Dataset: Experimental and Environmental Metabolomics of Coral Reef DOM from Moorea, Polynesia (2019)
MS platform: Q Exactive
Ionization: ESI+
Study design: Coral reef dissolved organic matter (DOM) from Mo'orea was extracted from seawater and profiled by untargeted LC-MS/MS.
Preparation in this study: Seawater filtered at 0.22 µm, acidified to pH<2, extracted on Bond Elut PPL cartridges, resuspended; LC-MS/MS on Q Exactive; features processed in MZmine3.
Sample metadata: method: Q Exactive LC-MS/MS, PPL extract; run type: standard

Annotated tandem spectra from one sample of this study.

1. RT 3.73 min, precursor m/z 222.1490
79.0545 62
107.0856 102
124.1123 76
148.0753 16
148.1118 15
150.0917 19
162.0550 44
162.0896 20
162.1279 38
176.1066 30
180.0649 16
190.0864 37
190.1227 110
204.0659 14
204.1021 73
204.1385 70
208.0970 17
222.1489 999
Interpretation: Composition C13H20NO2+; not identified further. (p = 0.98).
Peak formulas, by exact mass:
- 79.0545 C6H7+
- 107.0856 C8H11+
- 124.1123 C8H14N+
- 148.0753 C9H10NO+
- 148.1118 C10H14N+
- 150.0917 C9H12NO+
- 162.1279 C11H16N+
- 176.1066 C11H14NO+
- 190.1227 C12H16NO+
- 204.1385 C13H18NO+
- 222.1489 C13H20NO2+ (precursor)

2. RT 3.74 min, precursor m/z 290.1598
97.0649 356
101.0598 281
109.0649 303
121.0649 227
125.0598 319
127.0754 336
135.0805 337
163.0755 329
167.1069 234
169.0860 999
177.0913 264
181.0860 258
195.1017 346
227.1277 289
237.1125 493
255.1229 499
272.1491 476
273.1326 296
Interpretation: Composition C13H24NO6+; not identified further. (p = 1.00).
Peak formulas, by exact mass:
- 97.0649 C6H9O+
- 101.0598 C5H9O2+
- 109.0649 C7H9O+
- 121.0649 C8H9O+
- 125.0598 C7H9O2+
- 127.0754 C7H11O2+
- 135.0805 C9H11O+
- 163.0755 C10H11O2+
- 167.1069 C10H15O2+
- 169.0860 C9H13O3+
- 177.0913 C11H13O2+
- 181.0860 C10H13O3+
- 195.1017 C11H15O3+
- 227.1277 C12H19O4+
- 237.1125 C13H17O4+
- 255.1229 C13H19O5+
- 272.1491 C13H22NO5+
- 273.1326 C13H21O6+

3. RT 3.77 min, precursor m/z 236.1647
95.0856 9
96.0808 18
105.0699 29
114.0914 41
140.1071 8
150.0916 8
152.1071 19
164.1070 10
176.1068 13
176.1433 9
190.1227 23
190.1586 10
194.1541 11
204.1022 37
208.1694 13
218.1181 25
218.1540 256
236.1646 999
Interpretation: Composition C14H22NO2+; not identified further. (p = 1.00).
Peak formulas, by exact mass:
- 96.0808 C6H10N+
- 105.0699 C8H9+
- 114.0914 C6H12NO+
- 152.1071 C9H14NO+
- 176.1068 C11H14NO+
- 190.1227 C12H16NO+
- 194.1541 C12H20NO+
- 208.1694 C13H22NO+
- 218.1540 C14H20NO+
- 236.1646 C14H22NO2+ (precursor)

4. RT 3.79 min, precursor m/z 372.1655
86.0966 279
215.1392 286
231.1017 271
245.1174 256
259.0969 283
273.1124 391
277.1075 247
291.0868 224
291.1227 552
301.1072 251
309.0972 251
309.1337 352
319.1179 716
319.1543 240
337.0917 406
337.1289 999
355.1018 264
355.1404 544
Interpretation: Composition C17H26NO8+; not identified further. (p = 1.00).
Peak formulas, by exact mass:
- 231.1017 C14H15O3+
- 245.1174 C15H17O3+
- 259.0969 C15H15O4+
- 273.1124 C16H17O4+
- 277.1075 C15H17O5+
- 291.0868 C15H15O6+
- 291.1227 C16H19O5+
- 301.1072 C17H17O5+
- 309.0972 C15H17O7+
- 309.1337 C16H21O6+
- 319.1179 C17H19O6+
- 337.1289 C17H21O7+

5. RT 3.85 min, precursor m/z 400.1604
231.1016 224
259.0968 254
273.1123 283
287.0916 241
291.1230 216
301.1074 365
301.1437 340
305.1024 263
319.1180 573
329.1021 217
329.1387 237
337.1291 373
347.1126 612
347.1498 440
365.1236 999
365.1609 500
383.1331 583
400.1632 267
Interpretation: C18H26NO9+; most likely C18H22O9 as [M+NH4]+. No structure assigned. (p = 0.98).
Peak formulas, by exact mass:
- 231.1016 C14H15O3+
- 259.0968 C15H15O4+
- 273.1123 C16H17O4+
- 287.0916 C16H15O5+
- 291.1230 C16H19O5+
- 301.1074 C17H17O5+
- 305.1024 C16H17O6+
- 319.1180 C17H19O6+
- 329.1021 C18H17O6+
- 337.1291 C17H21O7+
- 347.1126 C18H19O7+
- 365.1236 C18H21O8+
- 383.1331 C18H23O9+
- 400.1632 C18H26NO9+ (precursor)

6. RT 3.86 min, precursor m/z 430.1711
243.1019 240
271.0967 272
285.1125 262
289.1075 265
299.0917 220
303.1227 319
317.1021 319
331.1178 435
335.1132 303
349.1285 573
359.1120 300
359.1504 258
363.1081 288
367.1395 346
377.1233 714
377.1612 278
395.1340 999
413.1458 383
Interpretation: C19H28NO10+; most likely C19H24O10 as [M+NH4]+. No structure assigned. (p = 0.94).
Peak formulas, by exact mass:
- 271.0967 C16H15O4+
- 285.1125 C17H17O4+
- 289.1075 C16H17O5+
- 299.0917 C17H15O5+
- 303.1227 C17H19O5+
- 317.1021 C17H17O6+
- 331.1178 C18H19O6+
- 335.1132 C17H19O7+
- 349.1285 C18H21O7+
- 359.1120 C19H19O7+
- 363.1081 C18H19O8+
- 367.1395 C18H23O8+
- 377.1233 C19H21O8+
- 395.1340 C19H23O9+

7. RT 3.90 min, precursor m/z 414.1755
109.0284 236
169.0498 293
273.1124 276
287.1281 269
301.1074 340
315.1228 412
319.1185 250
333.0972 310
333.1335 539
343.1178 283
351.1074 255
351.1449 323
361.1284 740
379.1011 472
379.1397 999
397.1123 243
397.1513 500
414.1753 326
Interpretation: C19H28NO9+; most likely C19H24O9 as [M+NH4]+. No structure assigned. (p = 0.97).
Peak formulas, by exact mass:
- 109.0284 C6H5O2+
- 169.0498 C8H9O4+
- 273.1124 C16H17O4+
- 287.1281 C17H19O4+
- 301.1074 C17H17O5+
- 315.1228 C18H19O5+
- 319.1185 C17H19O6+
- 333.0972 C17H17O7+
- 333.1335 C18H21O6+
- 343.1178 C19H19O6+
- 351.1074 C17H19O8+
- 351.1449 C18H23O7+
- 361.1284 C19H21O7+
- 379.1397 C19H23O8+
- 414.1753 C19H28NO9+ (precursor)

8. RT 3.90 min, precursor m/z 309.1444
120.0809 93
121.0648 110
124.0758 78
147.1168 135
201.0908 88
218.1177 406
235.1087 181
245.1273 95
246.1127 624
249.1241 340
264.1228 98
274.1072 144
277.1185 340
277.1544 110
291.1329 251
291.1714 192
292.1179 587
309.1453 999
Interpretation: Composition C15H21N2O5+; not identified further. (p = 0.99).
Peak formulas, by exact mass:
- 120.0809 C8H10N+
- 121.0648 C8H9O+
- 124.0758 C7H10NO+
- 147.1168 C11H15+
- 201.0908 C13H13O2+
- 218.1177 C13H16NO2+
- 235.1087 C12H15N2O3+
- 246.1127 C14H16NO3+
- 249.1241 C13H17N2O3+
- 264.1228 C14H18NO4+
- 274.1072 C15H16NO4+
- 277.1185 C14H17N2O4+
- 292.1179 C15H18NO5+
- 309.1453 C15H21N2O5+ (precursor)
